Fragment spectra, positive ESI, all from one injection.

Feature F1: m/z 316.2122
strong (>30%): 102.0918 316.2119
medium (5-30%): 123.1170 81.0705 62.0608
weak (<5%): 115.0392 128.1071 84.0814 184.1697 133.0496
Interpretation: Likely formula C16H29NO5 ([M+H]+, ion C16H30NO5+). Class: Fatty Acyls. Estimated probability 0.91. tR 97 s.
Annotated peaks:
- m/z 62.0608 C2H8NO+
- m/z 81.0705 C6H9+
- m/z 102.0918 C5H12NO+
- m/z 115.0392 C5H7O3+
- m/z 123.1170 C9H15+
- m/z 316.2119 C16H30NO5+ (precursor)
Ranked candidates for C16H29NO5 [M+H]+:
- COC(=O)CCC(=O)OCCN1C(C)(C)CC(O)CC1(C)C 0.11
- CC1(C)CC(OC(=O)CCCC(=O)O)CC(C)(C)N1CCO (in silico) 0.03
- COC(=O)CCC(=O)OC1CC(C)(C)N(CCO)C(C)(C)C1 (in silico) 0.03
- something else 0.83

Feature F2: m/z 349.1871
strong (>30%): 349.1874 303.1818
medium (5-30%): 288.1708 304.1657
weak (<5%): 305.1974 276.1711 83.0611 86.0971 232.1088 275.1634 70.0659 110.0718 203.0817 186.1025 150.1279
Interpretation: C17H25N4O4+ fits the precursor and fragments; [M+H]+ of C17H24N4O4. Structure not assigned. tR 96 s.
Annotated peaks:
- m/z 288.1708 C16H22N3O2+ (loss of CH3NO2)
- m/z 303.1818 C16H23N4O2+ (loss of CH2O2)
- m/z 304.1657 C16H22N3O3+ (loss of CH3NO)
- m/z 305.1974 C16H25N4O2+ (loss of CO2)
- m/z 349.1874 C17H25N4O4+ (precursor)

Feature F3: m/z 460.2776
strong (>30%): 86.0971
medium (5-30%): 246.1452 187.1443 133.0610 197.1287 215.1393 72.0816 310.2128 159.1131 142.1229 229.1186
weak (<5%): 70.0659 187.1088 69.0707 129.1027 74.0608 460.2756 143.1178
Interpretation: Likely formula C20H37N5O7 ([M+H]+, ion C20H38N5O7+). Estimated probability 0.97. tR 99 s.
Annotated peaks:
- m/z 70.0659 C4H8N+
- m/z 72.0816 C4H10N+
- m/z 86.0971 C5H12N+
- m/z 133.0610 C4H9N2O3+
- m/z 142.1229 C8H16NO+
- m/z 159.1131 C7H15N2O2+
- m/z 187.1443 C9H19N2O2+
- m/z 197.1287 C10H17N2O2+
- m/z 215.1393 C10H19N2O3+
- m/z 229.1186 C10H17N2O4+
- m/z 246.1452 C10H20N3O4+
- m/z 310.2128 C16H28N3O3+
- m/z 460.2756 C20H38N5O7+ (precursor)

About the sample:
Species: Mus musculus
MS platform: Q Exactive
Material: feces
Genotype: ApoE knockout
Treatment: no spike-in
Study: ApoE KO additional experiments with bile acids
Tags: Fecal, Mice, Bile acids
